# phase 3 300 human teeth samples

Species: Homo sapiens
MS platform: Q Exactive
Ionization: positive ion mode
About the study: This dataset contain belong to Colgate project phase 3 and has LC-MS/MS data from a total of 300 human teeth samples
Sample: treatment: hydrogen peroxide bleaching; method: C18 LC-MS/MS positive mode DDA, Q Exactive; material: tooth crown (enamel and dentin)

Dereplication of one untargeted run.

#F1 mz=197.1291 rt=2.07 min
70.066 97 "C4H8N+"; 72.081 22 "C4H10N+"; 83.049 33 "C5H7O+"; 84.045 22 "C4H6NO+"; 84.081 28 "C5H10N+"; 86.097 43 "C5H12N+"; 112.076 63 "C6H10NO+"; 124.076 19 "C7H10NO+"; 135.081 21 "C9H11O+"; 138.092 39 "C8H12NO+"; 140.071 27 "C7H10NO2+"; 141.103 23 "C7H13N2O+"; 150.092 35 "C9H12NO+"; 152.107 65 "C9H14NO+"; 169.134 20 "C9H17N2O+"; 178.086 89; 179.091 21; 179.118 36 "C10H15N2O+"; 179.154 17; 180.102 41 "C10H14NO2+"; 180.139 31; 197.129 100 "precursor"
What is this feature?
Tentative composition C10H17N2O2+. (p = 0.80)

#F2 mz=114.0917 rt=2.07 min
55.055 2; 58.066 6 "C3H8N+"; 68.050 2; 69.070 26 "C5H9+"; 70.066 5 "C4H8N+"; 71.086 21 "C5H11+"; 72.081 7 "C4H10N+"; 72.937 6; 79.054 7 "C6H7+"; 81.058 2; 86.060 2; 96.081 10 "C6H10N+"; 97.065 65 "C6H9O+"; 114.092 100 "precursor"
Annotation?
Likely formula C6H11NO ([M+H]+, ion C6H12NO+). (p = 0.89)

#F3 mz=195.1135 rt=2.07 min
70.066 32 "C4H8N+"; 72.081 8 "C4H10N+"; 84.081 28 "C5H10N+"; 98.060 8 "C5H8NO+"; 108.044 7 "C6H6NO+"; 111.092 43 "C6H11N2+"; 125.108 19 "C7H13N2+"; 135.081 15 "C9H11O+"; 136.076 17 "C8H10NO+"; 138.055 8 "C7H8NO2+"; 140.095 6; 149.071 17 "C8H9N2O+"; 149.108 12 "C9H13N2+"; 150.091 41 "C9H12NO+"; 153.102 36 "C8H13N2O+"; 163.087 7 "C9H11N2O+"; 167.118 14 "C9H15N2O+"; 177.103 16 "C10H13N2O+"; 177.139 12; 178.087 100 "C10H12NO2+"; 178.123 15; 195.113 91 "precursor"
What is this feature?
Likely formula C10H14N2O2 ([M+H]+, ion C10H15N2O2+). (p = 0.88).
Candidates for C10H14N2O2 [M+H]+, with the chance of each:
O=C1C2CCCN2C(=O)C2CCCN12 0.09
Laccarin, CC(O)=C1C(O)=NC2C1=NCCC2C 0.08
none of these 0.83

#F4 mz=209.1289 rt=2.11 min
70.066 32 "C4H8N+"; 72.081 4 "C4H10N+"; 84.081 7 "C5H10N+"; 110.060 8 "C6H8NO+"; 112.076 11 "C6H10NO+"; 125.071 5 "C6H9N2O+"; 136.076 5 "C8H10NO+"; 138.055 6 "C7H8NO2+"; 140.071 5 "C7H10NO2+"; 150.091 16 "C9H12NO+"; 163.087 6 "C9H11N2O+"; 163.123 61 "C10H15N2+"; 164.107 7 "C10H14NO+"; 165.103 9 "C9H13N2O+"; 167.118 7 "C9H15N2O+"; 181.134 6 "C10H17N2O+"; 190.122 6; 191.118 24 "C11H15N2O+"; 191.155 19; 192.102 12 "C11H14NO2+"; 192.139 12; 209.129 100 "precursor"
Which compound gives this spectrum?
Composition C11H17N2O2+; not identified further. (p = 0.97)

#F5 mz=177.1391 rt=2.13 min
94.065 1 "C6H8N+"; 105.070 1 "C8H9+"; 118.065 1 "C8H8N+"; 120.081 7 "C8H10N+"; 121.076 1 "C7H9N2+"; 122.096 1 "C8H12N+"; 133.076 1 "C8H9N2+"; 134.096 2 "C9H12N+"; 135.092 2 "C8H11N2+"; 136.076 1; 143.086 1; 146.097 3 "C10H12N+"; 148.112 1 "C10H14N+"; 149.024 1; 150.092 2; 154.198 1; 159.092 1; 160.112 3 "C11H14N+"; 161.071 1; 161.108 1 "C10H13N2+"; 166.959 1; 177.139 100 "precursor"
What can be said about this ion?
Likely formula C11H16N2 ([M+H]+, ion C11H17N2+). (p = 0.91)

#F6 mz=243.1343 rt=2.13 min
70.066 30 "C4H8N+"; 72.081 22 "C4H10N+"; 84.045 49 "C4H6NO+"; 84.081 16 "C5H10N+"; 86.097 100 "C5H12N+"; 97.065 20 "C6H9O+"; 100.076 7 "C5H10NO+"; 116.071 17 "C5H10NO2+"; 129.065 27 "C5H9N2O2+"; 129.102 11 "C6H13N2O+"; 132.102 36 "C6H14NO2+"; 140.107 13 "C8H14NO+"; 142.050 18 "C6H8NO3+"; 169.133 11 "C9H17N2O+"; 181.872 7; 182.130 7; 183.114 11 "C9H15N2O2+"; 197.129 57 "C10H17N2O2+"; 198.114 8 "C10H16NO3+"; 225.103 8; 225.160 10; 227.118 12
Best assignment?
Composition C11H19N2O4+; not identified further. Class: Carboxylic acids and derivatives. (p = 1.00)

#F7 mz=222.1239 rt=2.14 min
70.066 100 "C4H8N+"; 71.069 2; 84.081 17 "C5H10N+"; 86.097 2; 94.029 2; 101.060 2; 109.076 2; 120.081 4; 126.055 3; 129.102 8 "C6H13N2O+"; 138.092 3; 149.108 5 "C9H13N2+"; 150.091 2; 155.082 3; 162.092 4; 177.103 6 "C10H13N2O+"; 178.123 2; 179.118 17 "C10H15N2O+"; 204.138 8; 205.098 15 "C11H13N2O2+"; 205.135 4; 222.125 10 "precursor"
Annotation?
Composition C11H16N3O2+; not identified further. (p = 0.98)

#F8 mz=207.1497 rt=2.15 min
70.066 11 "C4H8N+"; 84.081 2 "C5H10N+"; 94.065 2 "C6H8N+"; 110.061 7 "C6H8NO+"; 110.072 3; 120.081 3 "C8H10N+"; 123.092 3 "C7H11N2+"; 138.055 3; 148.076 6 "C9H10NO+"; 161.107 3 "C10H13N2+"; 162.091 5 "C10H12NO+"; 162.128 3 "C11H16N+"; 163.087 4 "C9H11N2O+"; 165.103 5 "C9H13N2O+"; 175.087 2; 178.123 4 "C11H16NO+"; 179.118 6 "C10H15N2O+"; 189.102 6; 189.139 5 "C12H17N2+"; 190.086 6; 190.123 45 "C12H16NO+"; 207.150 100 "precursor"
Which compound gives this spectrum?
Composition C12H19N2O+; not identified further. (p = 0.99)

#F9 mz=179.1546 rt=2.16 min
70.066 4 "C4H8N+"; 72.081 2 "C4H10N+"; 82.065 1 "C5H8N+"; 105.034 3; 108.081 10 "C7H10N+"; 109.076 5 "C6H9N2+"; 110.097 2 "C7H12N+"; 120.081 1 "C8H10N+"; 122.060 1; 122.097 5 "C8H12N+"; 134.097 2 "C9H12N+"; 136.076 2; 138.092 2; 148.112 11 "C10H14N+"; 150.091 3; 151.087 2; 161.071 2; 161.096 2; 162.055 7; 162.091 2; 162.128 3 "C11H16N+"; 179.155 100 "precursor"
Annotation?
Composition C11H19N2+; not identified further. (p = 0.99)

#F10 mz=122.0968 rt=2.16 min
61.033 1; 79.018 1; 79.054 2 "C6H7+"; 80.050 2 "C5H6N+"; 90.968 1; 94.065 3 "C6H8N+"; 105.070 1 "C8H9+"; 107.073 28 "C7H9N+•"; 122.097 100 "precursor"
Which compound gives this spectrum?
Composition C8H12N+; not identified further. (p = 1.00)

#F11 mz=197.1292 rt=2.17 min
69.034 38 "C4H5O+"; 70.066 77 "C4H8N+"; 72.081 24 "C4H10N+"; 83.049 52 "C5H7O+"; 84.045 87 "C4H6NO+"; 84.081 54 "C5H10N+"; 86.097 84 "C5H12N+"; 101.035 38 "C3H5N2O2+"; 112.076 33 "C6H10NO+"; 129.103 40 "C6H13N2O+"; 138.092 61 "C8H12NO+"; 150.091 24 "C9H12NO+"; 151.087 26 "C8H11N2O+"; 152.107 60 "C9H14NO+"; 155.118 30 "C8H15N2O+"; 165.103 46 "C9H13N2O+"; 178.086 30; 179.118 100 "C10H15N2O+"; 179.155 56; 180.102 67 "C10H14NO2+"; 180.138 29; 197.129 100 "precursor"
Annotation?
Composition C10H17N2O2+; not identified further. (p = 1.00)

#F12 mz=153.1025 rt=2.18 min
82.065 2 "C5H8N+"; 84.081 4 "C5H10N+"; 93.070 3 "C7H9+"; 97.076 2 "C5H9N2+"; 108.081 3 "C7H10N+"; 110.060 2 "C6H8NO+"; 110.097 3 "C7H12N+"; 111.081 6 "C7H11O+"; 125.071 3 "C6H9N2O+"; 126.092 4 "C7H12NO+"; 130.017 2; 134.079 2; 136.076 4 "C8H10NO+"; 153.103 100 "precursor"
Best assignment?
Composition C8H13N2O+; not identified further. (p = 0.98)

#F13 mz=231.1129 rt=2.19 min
70.066 18 "C4H8N+"; 72.081 4 "C4H10N+"; 84.081 8 "C5H10N+"; 86.097 8; 107.049 6 "C7H7O+"; 109.076 8 "C6H9N2+"; 120.082 6 "C8H10N+"; 123.081 4 "C8H11O+"; 155.070 5; 161.107 4 "C10H13N2+"; 162.091 5 "C10H12NO+"; 171.092 5 "C11H11N2+"; 186.091 4 "C12H12NO+"; 187.123 5 "C12H15N2+"; 199.123 6; 201.103 8 "C12H13N2O+"; 204.150 15; 213.102 14 "C13H13N2O+"; 214.086 100 "C13H12NO2+"; 214.122 8; 215.090 9; 231.114 59 "precursor"
Annotation?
Composition C13H15N2O2+; not identified further. (p = 1.00)

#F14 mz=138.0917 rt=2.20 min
67.055 2 "C5H7+"; 68.050 2 "C4H6N+"; 69.034 2 "C4H5O+"; 79.055 1 "C6H7+"; 81.070 2 "C6H9+"; 82.065 1 "C5H8N+"; 84.044 1 "C4H6NO+"; 87.974 1; 94.065 1 "C6H8N+"; 95.086 4 "C7H11+"; 96.045 14 "C5H6NO+"; 96.081 1 "C6H10N+"; 97.040 1; 110.060 8 "C6H8NO+"; 110.097 3 "C7H12N+"; 138.092 100 "precursor"
Identity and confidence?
Composition C8H12NO+; not identified further. (p = 0.96)

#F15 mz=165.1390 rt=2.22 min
50.001 1; 56.050 1 "C3H6N+"; 70.066 2 "C4H8N+"; 82.065 2 "C5H8N+"; 99.084 1; 108.081 2 "C7H10N+"; 109.076 4 "C6H9N2+"; 110.061 1; 120.081 2 "C8H10N+"; 122.097 1 "C8H12N+"; 123.056 1; 123.092 2 "C7H11N2+"; 124.076 2; 136.113 1 "C9H14N+"; 137.108 2 "C8H13N2+"; 138.092 2; 148.076 2; 148.112 10 "C10H14N+"; 165.139 100 "precursor"
Which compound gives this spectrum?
Tentative composition C10H17N2+. (p = 0.87)

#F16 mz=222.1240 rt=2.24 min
70.066 11 "C4H8N+"; 72.081 100 "C4H10N+"; 73.084 3; 80.050 6 "C5H6N+"; 84.081 9 "C5H10N+"; 94.029 14 "C5H4NO+"; 120.081 6 "C8H10N+"; 123.055 7 "C6H7N2O+"; 129.103 85 "C6H13N2O+"; 151.050 13 "C7H7N2O2+"; 155.082 8 "C7H11N2O2+"; 162.091 7 "C10H12NO+"; 163.087 15 "C9H11N2O+"; 165.103 12 "C9H13N2O+"; 177.103 9 "C10H13N2O+"; 179.119 15 "C10H15N2O+"; 180.102 4; 191.082 10 "C10H11N2O2+"; 204.138 10; 205.098 15 "C11H13N2O2+"; 205.134 6; 222.125 11 "precursor"
Best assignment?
Likely formula C11H15N3O2 ([M+H]+, ion C11H16N3O2+). Class: Carboxylic acids and derivatives. (p = 0.79)

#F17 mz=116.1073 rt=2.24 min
55.055 1 "C4H7+"; 57.034 4 "C3H5O+"; 57.070 23 "C4H9+"; 58.066 2 "C3H8N+"; 60.045 1; 69.070 2 "C5H9+"; 70.065 3 "C4H8N+"; 71.086 4 "C5H11+"; 72.081 1; 74.060 33 "C3H8NO+"; 79.054 2; 81.070 20 "C6H9+"; 86.974 1; 97.065 3; 100.076 8 "C5H10NO+"; 114.092 1; 116.107 100 "precursor"
Annotation?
Composition C6H14NO+; not identified further. (p = 1.00)

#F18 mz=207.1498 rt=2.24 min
70.066 18 "C4H8N+"; 108.045 7 "C6H6NO+"; 109.076 6 "C6H9N2+"; 110.060 5 "C6H8NO+"; 120.081 10 "C8H10N+"; 123.092 3 "C7H11N2+"; 137.107 5 "C8H13N2+"; 148.076 9 "C9H10NO+"; 149.107 3 "C9H13N2+"; 161.107 4 "C10H13N2+"; 162.092 10 "C10H12NO+"; 162.128 5 "C11H16N+"; 163.087 10 "C9H11N2O+"; 163.123 5 "C10H15N2+"; 165.102 8 "C9H13N2O+"; 178.123 11 "C11H16NO+"; 179.118 18 "C10H15N2O+"; 189.102 14; 189.139 7 "C12H17N2+"; 190.087 10; 190.123 56 "C12H16NO+"; 207.149 100 "precursor"
Annotation?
Composition C12H19N2O+; not identified further. (p = 0.91)

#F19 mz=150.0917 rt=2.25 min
58.029 3 "C2H4NO+"; 80.050 1; 82.014 1; 91.054 47 "C7H7+"; 92.058 1; 93.070 2 "C7H9+"; 95.061 2; 100.024 3; 105.034 2 "C7H5O+"; 105.070 2 "C8H9+"; 106.065 4 "C7H8N+"; 108.081 3 "C7H10N+"; 109.077 2; 110.009 4; 110.097 2; 119.049 1; 122.097 1; 123.092 2; 128.020 6; 132.081 3 "C9H10N+"; 150.092 100 "precursor"
Annotation?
Composition C9H12NO+; not identified further. Class: Benzene and substituted derivatives. (p = 0.97)

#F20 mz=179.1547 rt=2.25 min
70.065 2 "C4H8N+"; 84.081 1 "C5H10N+"; 105.034 2; 110.097 1 "C7H12N+"; 122.060 2; 122.097 3 "C8H12N+"; 134.096 2 "C9H12N+"; 136.076 2; 136.100 1; 137.072 2; 137.097 1; 138.092 2; 148.077 1; 148.112 3 "C10H14N+"; 150.092 1; 151.087 1; 151.124 1 "C9H15N2+"; 152.107 2; 161.071 2; 162.091 6; 162.128 11 "C11H16N+"; 179.155 100 "precursor"
Which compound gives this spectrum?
Composition C11H19N2+; not identified further. (p = 0.95)

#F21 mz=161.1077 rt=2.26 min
80.050 1 "C5H6N+"; 90.931 1; 101.950 1; 116.060 1; 120.081 1 "C8H10N+"; 133.076 1 "C8H9N2+"; 144.080 1 "C10H10N+"; 146.084 2 "C9H10N2+•"; 161.108 100 "precursor"
What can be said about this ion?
Composition C10H13N2+; not identified further. (p = 0.98)

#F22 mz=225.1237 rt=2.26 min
70.066 6 "C4H8N+"; 82.066 1 "C5H8N+"; 84.044 2 "C4H6NO+"; 84.081 3 "C5H10N+"; 86.097 5 "C5H12N+"; 96.855 1; 98.060 1 "C5H8NO+"; 110.097 2 "C7H12N+"; 113.107 1 "C6H13N2+"; 120.967 1; 138.092 2 "C8H12NO+"; 153.103 19 "C8H13N2O+"; 154.105 1; 155.118 1 "C8H15N2O+"; 165.103 2 "C9H13N2O+"; 179.119 11 "C10H15N2O+"; 180.101 1 "C10H14NO2+"; 193.098 2 "C10H13N2O2+"; 197.129 2 "C10H17N2O2+"; 207.114 5 "C11H15N2O2+"; 207.150 5; 225.124 100 "precursor"
Identity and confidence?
Composition C11H17N2O3+; not identified further. (p = 0.99)

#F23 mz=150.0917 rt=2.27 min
58.029 3 "C2H4NO+"; 80.050 2; 82.065 3 "C5H8N+"; 91.054 66 "C7H7+"; 92.058 7; 93.070 3 "C7H9+"; 94.029 2; 95.061 5; 100.024 3; 106.066 3 "C7H8N+"; 109.076 4; 110.009 5; 110.097 6; 123.081 2; 123.092 5; 128.020 8; 150.092 100 "precursor"
What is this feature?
Composition C9H12NO+; not identified further. (p = 0.97)

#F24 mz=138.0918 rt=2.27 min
68.050 4 "C4H6N+"; 69.024 2; 72.045 9 "C3H6NO+"; 86.942 2; 89.876 2; 94.029 4 "C5H4NO+"; 94.065 2 "C6H8N+"; 95.085 2 "C7H11+"; 96.081 23 "C6H10N+"; 110.060 3 "C6H8NO+"; 110.097 8 "C7H12N+"; 111.092 2; 117.021 2; 122.060 10 "C7H8NO+"; 138.092 100 "precursor"
What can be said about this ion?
Composition C8H12NO+; not identified further. (p = 0.99).
Candidates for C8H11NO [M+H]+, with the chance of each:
2-Acetyl-1-ethylpyrrole, CCn1cccc1C(C)=O 0.15
none of these 0.85

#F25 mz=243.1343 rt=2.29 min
69.070 2 "C5H9+"; 70.065 4 "C4H8N+"; 72.081 6 "C4H10N+"; 84.045 64 "C4H6NO+"; 85.048 5; 86.060 2; 86.097 100 "C5H12N+"; 87.100 9; 88.112 2; 97.065 2; 113.071 2; 120.081 2; 129.066 7 "C5H9N2O2+"; 132.102 69 "C6H14NO2+"; 133.106 8; 140.108 3; 141.066 9; 145.134 7; 169.086 2; 197.129 35 "C10H17N2O2+"; 198.132 11; 227.118 7
Best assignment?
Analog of Pyroglutamylvaline (CC(C)C(NC(=O)C1CCC(=O)N1)C(=O)O); mass difference +14.0157, +CH2. Formula C11H18N2O4, [M+H]+. Most simply one more CH2 (methylated form or homolog), position undetermined. The formula is firmer than the structure.
